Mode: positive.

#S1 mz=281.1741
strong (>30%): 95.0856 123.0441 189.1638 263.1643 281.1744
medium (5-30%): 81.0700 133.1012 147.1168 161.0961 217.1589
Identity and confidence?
Ion formula C16H25O4+; adduct and structure open. RT = 4.2 min.
Fragment ions: m/z 281.1744 precursor; m/z 263.1643 C16H23O3+ loss of H2O; m/z 217.1589 C15H21O+ loss of CH2O2 + H2O; m/z 189.1638 C14H21+ loss of C2H4O4; m/z 161.0961 C11H13O+ loss of C5H12O3; m/z 147.1168 C11H15+ loss of C5H10O4; m/z 133.1012 C10H13+ loss of C6H12O4; m/z 123.0441 C7H7O2+ loss of C9H18O2; m/z 95.0856 C7H11+ loss of C9H14O4; m/z 81.0700 C6H9+
Chance of each structure for C16H24O4 [M+H]+: CC1CCCC=CC2CC(O)CC2C(O)C=CC(=O)O1, p=0.11; not listed, p=0.89

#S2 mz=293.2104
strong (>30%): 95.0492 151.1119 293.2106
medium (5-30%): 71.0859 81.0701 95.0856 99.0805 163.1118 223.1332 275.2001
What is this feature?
Ion formula C18H29O3+; adduct and structure open. RT = 4.1 min.
Fragment ions: m/z 293.2106 precursor; m/z 275.2001 C18H27O2+ loss of H2O; m/z 223.1332 C13H19O3+ loss of C5H10; m/z 163.1118 C11H15O+ loss of C7H14O2; m/z 151.1119 C10H15O+ loss of C8H14O2; m/z 99.0805 C6H11O+ loss of C12H18O2; m/z 95.0856 C7H11+ loss of C11H18O3; m/z 95.0492 C6H7O+ loss of C12H22O2; m/z 81.0701 C6H9+; m/z 71.0859 C5H11+

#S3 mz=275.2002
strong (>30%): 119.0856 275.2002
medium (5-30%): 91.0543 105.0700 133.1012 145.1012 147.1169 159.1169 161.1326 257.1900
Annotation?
Ion formula C18H27O2+; adduct and structure open. Class: Fatty Acyls. RT = 4.4 min.
Fragment ions: m/z 275.2002 precursor; m/z 257.1900 C18H25O+ loss of H2O; m/z 161.1326 C12H17+ loss of C6H10O2; m/z 159.1169 C12H15+ loss of C6H12O2; m/z 147.1169 C11H15+ loss of C7H12O2; m/z 145.1012 C11H13+ loss of C7H14O2; m/z 133.1012 C10H13+ loss of C8H14O2; m/z 119.0856 C9H11+ loss of C9H16O2; m/z 105.0700 C8H9+ loss of C10H18O2; m/z 91.0543 C7H7+ loss of C11H20O2

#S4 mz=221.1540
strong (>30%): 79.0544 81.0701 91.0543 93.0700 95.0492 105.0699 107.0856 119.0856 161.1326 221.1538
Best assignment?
Ion formula C14H21O2+; adduct and structure open. RT = 4.4 min.
Fragment ions: m/z 221.1538 precursor; m/z 161.1326 C12H17+ loss of C2H4O2; m/z 119.0856 C9H11+ loss of C5H10O2; m/z 107.0856 C8H11+ loss of C6H10O2; m/z 105.0699 C8H9+ loss of C6H12O2; m/z 95.0492 C6H7O+ loss of C8H14O; m/z 93.0700 C7H9+ loss of C7H12O2; m/z 91.0543 C7H7+ loss of C7H14O2; m/z 81.0701 C6H9+ loss of C8H12O2; m/z 79.0544 C6H7+ loss of C8H14O2

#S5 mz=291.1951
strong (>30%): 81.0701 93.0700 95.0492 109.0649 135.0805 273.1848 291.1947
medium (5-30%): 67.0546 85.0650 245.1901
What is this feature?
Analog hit: FA 18:2;O3 | [M+H-2H2O]+ | delta -2.0157 | -H2. (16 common, 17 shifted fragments) Ion formula C18H27O3+. The scaffold is a hypothesis. RT = 4.4 min.
Fragment ions: m/z 291.1947 precursor; m/z 273.1848 C18H25O2+ loss of H2O; m/z 245.1901 C17H25O+ loss of CH2O2; m/z 135.0805 C9H11O+ loss of C9H16O2; m/z 109.0649 C7H9O+ loss of C11H18O2; m/z 95.0492 C6H7O+ loss of C12H20O2; m/z 93.0700 C7H9+ loss of C11H18O3; m/z 81.0701 C6H9+; m/z 67.0546 C5H7+

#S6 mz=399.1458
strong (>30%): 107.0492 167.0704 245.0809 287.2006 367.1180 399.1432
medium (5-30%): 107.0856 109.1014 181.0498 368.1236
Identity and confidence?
Ion formula C22H23O7+; adduct and structure open. RT = 4.1 min.
Fragment ions: m/z 399.1432 precursor; m/z 367.1180 C21H19O6+ loss of CH4O; m/z 245.0809 C14H13O4+ loss of C8H10O3; m/z 181.0498 C9H9O4+; m/z 167.0704 C9H11O3+; m/z 109.1014 C8H13+; m/z 107.0856 C8H11+; m/z 107.0492 C7H7O+

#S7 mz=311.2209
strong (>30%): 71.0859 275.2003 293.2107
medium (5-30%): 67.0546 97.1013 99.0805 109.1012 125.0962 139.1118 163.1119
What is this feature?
Ion formula C18H31O4+; adduct and structure open. RT = 4.1 min.
Fragment ions: m/z 293.2107 C18H29O3+ loss of H2O; m/z 275.2003 C18H27O2+ loss of 2 H2O; m/z 163.1119 C11H15O+ loss of C7H16O3; m/z 139.1118 C9H15O+ loss of C9H16O3; m/z 125.0962 C8H13O+ loss of C10H18O3; m/z 109.1012 C8H13+; m/z 99.0805 C6H11O+; m/z 97.1013 C7H13+; m/z 71.0859 C5H11+; m/z 67.0546 C5H7+

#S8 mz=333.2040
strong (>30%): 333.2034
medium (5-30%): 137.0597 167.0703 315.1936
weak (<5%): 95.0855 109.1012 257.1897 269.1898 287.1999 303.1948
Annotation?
Ion C20H29O4+, likely [M+H]+ of C20H28O4; structure open. RT = 4.4 min.
Fragment ions: m/z 333.2034 precursor; m/z 315.1936 C20H27O3+ loss of H2O; m/z 303.1948 C19H27O3+ loss of CH2O; m/z 287.1999 C19H27O2+ loss of CH2O2; m/z 269.1898 C19H25O+ loss of CH2O2 + H2O; m/z 257.1897 C18H25O+ loss of C2H4O3; m/z 167.0703 C9H11O3+ loss of C11H18O; m/z 137.0597 C8H9O2+ loss of C12H20O2; m/z 109.1012 C8H13+; m/z 95.0855 C7H11+

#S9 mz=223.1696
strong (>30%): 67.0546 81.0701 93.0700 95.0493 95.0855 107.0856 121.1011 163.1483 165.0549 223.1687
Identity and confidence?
Ion formula C14H23O2+; adduct and structure open. RT = 4.1 min.
Fragment ions: m/z 223.1687 precursor; m/z 163.1483 C12H19+ loss of C2H4O2; m/z 121.1011 C9H13+ loss of C5H10O2; m/z 107.0856 C8H11+ loss of C6H12O2; m/z 95.0855 C7H11+ loss of C7H12O2; m/z 95.0493 C6H7O+ loss of C8H16O; m/z 93.0700 C7H9+ loss of C7H14O2; m/z 81.0701 C6H9+ loss of C8H14O2; m/z 67.0546 C5H7+ loss of C9H16O2
Chance of each structure for C14H22O2 [M+H]+: 14-methyl-1-oxacyclotetradeca-3,5-dien-2-one, CC1CCCCCCCC=CC=CC(=O)O1, p=0.05; 13-ethyl-1-oxacyclotrideca-6,9-dien-2-one, CCC1CCC=CCC=CCCCC(=O)O1, p=0.04; not listed, p=0.91

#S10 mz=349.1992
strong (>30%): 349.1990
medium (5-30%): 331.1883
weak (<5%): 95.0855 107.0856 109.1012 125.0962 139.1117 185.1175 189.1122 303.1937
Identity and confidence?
Ion formula probably C20H29O5+. RT = 4.4 min.
Fragment ions: m/z 349.1990 precursor; m/z 331.1883 C20H27O4+ loss of H2O; m/z 303.1937 C19H27O3+ loss of CH2O2; m/z 189.1122 C9H17O4+ loss of C11H12O; m/z 185.1175 C10H17O3+ loss of C10H12O2; m/z 139.1117 C9H15O+; m/z 125.0962 C8H13O+; m/z 109.1012 C8H13+; m/z 107.0856 C8H11+; m/z 95.0855 C7H11+

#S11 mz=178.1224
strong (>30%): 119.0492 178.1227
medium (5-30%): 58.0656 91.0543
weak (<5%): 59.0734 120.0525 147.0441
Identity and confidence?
Ion formula C11H16NO+; adduct and structure open. RT = 4.1 min.
Fragment ions: m/z 178.1227 precursor; m/z 119.0492 C8H7O+ loss of C3H9N; m/z 91.0543 C7H7+ loss of C4H9NO; m/z 58.0656 C3H8N+ loss of C8H8O
Chance of each structure for C11H16NO [M]+: (2-formylphenyl)methyl-trimethylazanium, C[N+](C)(C)Cc1ccccc1C=O, p=0.16; trimethyl(phenacyl)azanium, C[N+](C)(C)CC(=O)c1ccccc1, p=0.09; (3-formylphenyl)methyl-trimethylazanium, C[N+](C)(C)Cc1cccc(C=O)c1, p=0.06; not listed, p=0.69

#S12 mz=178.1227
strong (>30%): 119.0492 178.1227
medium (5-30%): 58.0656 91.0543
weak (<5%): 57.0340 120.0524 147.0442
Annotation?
Ion formula C11H16NO+; adduct and structure open. RT = 4.5 min.
Fragment ions: m/z 178.1227 precursor; m/z 119.0492 C8H7O+ loss of C3H9N; m/z 91.0543 C7H7+ loss of C4H9NO; m/z 58.0656 C3H8N+ loss of C8H8O; m/z 57.0340 C3H5O+ loss of C8H11N
Chance of each structure for C11H16NO [M]+: (3-formylphenyl)methyl-trimethylazanium, C[N+](C)(C)Cc1cccc(C=O)c1, p=0.34; (2-formylphenyl)methyl-trimethylazanium, C[N+](C)(C)Cc1ccccc1C=O, p=0.27; trimethyl(phenacyl)azanium, C[N+](C)(C)CC(=O)c1ccccc1, p=0.16; (4-formylphenyl)methyl-trimethylazanium, C[N+](C)(C)Cc1ccc(C=O)cc1, p=0.04; not listed, p=0.19

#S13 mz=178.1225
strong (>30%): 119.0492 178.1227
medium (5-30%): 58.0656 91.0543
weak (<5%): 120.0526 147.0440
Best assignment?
Ion formula C11H16NO+; adduct and structure open. RT = 4.3 min.
Fragment ions: m/z 178.1227 precursor; m/z 119.0492 C8H7O+ loss of C3H9N; m/z 91.0543 C7H7+ loss of C4H9NO; m/z 58.0656 C3H8N+ loss of C8H8O
Chance of each structure for C11H16NO [M]+: (2-formylphenyl)methyl-trimethylazanium, C[N+](C)(C)Cc1ccccc1C=O, p=0.16; trimethyl(phenacyl)azanium, C[N+](C)(C)CC(=O)c1ccccc1, p=0.09; (3-formylphenyl)methyl-trimethylazanium, C[N+](C)(C)Cc1cccc(C=O)c1, p=0.06; not listed, p=0.69

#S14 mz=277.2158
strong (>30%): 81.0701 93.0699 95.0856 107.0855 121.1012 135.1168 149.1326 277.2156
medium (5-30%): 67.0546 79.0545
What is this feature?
Ion formula C18H29O2+; adduct and structure open. Class: Fatty Acyls. RT = 4.2 min.
Fragment ions: m/z 277.2156 precursor; m/z 149.1326 C11H17+ loss of C7H12O2; m/z 135.1168 C10H15+ loss of C8H14O2; m/z 121.1012 C9H13+ loss of C9H16O2; m/z 107.0855 C8H11+ loss of C10H18O2; m/z 95.0856 C7H11+ loss of C11H18O2; m/z 93.0699 C7H9+ loss of C11H20O2; m/z 81.0701 C6H9+ loss of C12H20O2; m/z 79.0545 C6H7+ loss of C12H22O2; m/z 67.0546 C5H7+

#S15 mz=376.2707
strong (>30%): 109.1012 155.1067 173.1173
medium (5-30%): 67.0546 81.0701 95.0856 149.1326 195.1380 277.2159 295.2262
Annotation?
Ion C19H38NO6+, likely [M+NH4]+ of C19H34O6; structure open. RT = 4.4 min.
Fragment ions: m/z 295.2262 C18H31O3+ loss of CH7NO3; m/z 277.2159 C18H29O2+ loss of CH9NO4; m/z 195.1380 C12H19O2+ loss of C7H19NO4; m/z 173.1173 C9H17O3+; m/z 155.1067 C9H15O2+; m/z 149.1326 C11H17+; m/z 109.1012 C8H13+; m/z 95.0856 C7H11+; m/z 81.0701 C6H9+; m/z 67.0546 C5H7+

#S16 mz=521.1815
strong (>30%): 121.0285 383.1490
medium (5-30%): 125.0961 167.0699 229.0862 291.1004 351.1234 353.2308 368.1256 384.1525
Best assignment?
Ion formula C29H29O9+; adduct and structure open. RT = 4.3 min.
Fragment ions: m/z 383.1490 C22H23O6+ loss of C7H6O3; m/z 368.1256 C21H20O6+•; m/z 351.1234 C21H19O5+ loss of C8H10O4; m/z 291.1004 C19H15O3+; m/z 229.0862 C14H13O3+; m/z 167.0699 C9H11O3+; m/z 125.0961 C8H13O+; m/z 121.0285 C7H5O2+

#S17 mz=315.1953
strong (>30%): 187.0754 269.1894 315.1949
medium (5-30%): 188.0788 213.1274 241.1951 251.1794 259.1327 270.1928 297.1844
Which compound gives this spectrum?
Ion formula C20H27O3+; adduct and structure open. RT = 4.1 min.
Fragment ions: m/z 315.1949 precursor; m/z 297.1844 C20H25O2+ loss of H2O; m/z 269.1894 C19H25O+ loss of CH2O2; m/z 259.1327 C16H19O3+ loss of C4H8; m/z 251.1794 C19H23+ loss of CH2O2 + H2O; m/z 241.1951 C18H25+ loss of C2H2O3; m/z 213.1274 C15H17O+ loss of C5H10O2; m/z 187.0754 C12H11O2+ loss of C8H16O

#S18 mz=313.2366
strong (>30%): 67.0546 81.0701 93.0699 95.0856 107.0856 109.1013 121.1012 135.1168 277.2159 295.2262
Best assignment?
Ion formula C18H33O4+; adduct and structure open. RT = 4.5 min.
Fragment ions: m/z 295.2262 C18H31O3+ loss of H2O; m/z 277.2159 C18H29O2+ loss of 2 H2O; m/z 135.1168 C10H15+ loss of C8H18O4; m/z 121.1012 C9H13+ loss of C9H20O4; m/z 109.1013 C8H13+; m/z 107.0856 C8H11+; m/z 95.0856 C7H11+; m/z 93.0699 C7H9+; m/z 81.0701 C6H9+; m/z 67.0546 C5H7+

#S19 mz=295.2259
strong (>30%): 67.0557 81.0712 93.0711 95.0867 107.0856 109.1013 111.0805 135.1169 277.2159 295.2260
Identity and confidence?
Ion formula C18H31O3+; adduct and structure open. RT = 4.4 min.
Fragment ions: m/z 295.2260 precursor; m/z 277.2159 C18H29O2+ loss of H2O; m/z 135.1169 C10H15+ loss of C8H16O3; m/z 111.0805 C7H11O+ loss of C11H20O2; m/z 109.1013 C8H13+ loss of C10H18O3; m/z 107.0856 C8H11+ loss of C10H20O3

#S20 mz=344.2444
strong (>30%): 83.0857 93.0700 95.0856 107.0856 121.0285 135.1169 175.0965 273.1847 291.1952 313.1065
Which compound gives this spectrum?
Ion C18H34NO5+, likely [M+NH4]+ of C18H30O5; structure open. RT = 4.3 min.
Fragment ions: m/z 291.1952 C18H27O3+ loss of 2 H2O + NH3; m/z 273.1847 C18H25O2+ loss of H9NO3; m/z 175.0965 C8H15O4+ loss of C10H19NO; m/z 135.1169 C10H15+; m/z 121.0285 C7H5O2+; m/z 107.0856 C8H11+; m/z 95.0856 C7H11+; m/z 93.0700 C7H9+; m/z 83.0857 C6H11+

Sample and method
Species: Mus musculus
Mass spectrometer: Q Exactive
Preparation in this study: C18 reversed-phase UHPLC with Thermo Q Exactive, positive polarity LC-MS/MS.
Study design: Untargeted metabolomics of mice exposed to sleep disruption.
Treatment: sleep disruption (group not specified)
Method: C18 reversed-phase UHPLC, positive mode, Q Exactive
Strain: C57BL/6N
Study: ONR MouseStudy
Keywords: Sleep disruption
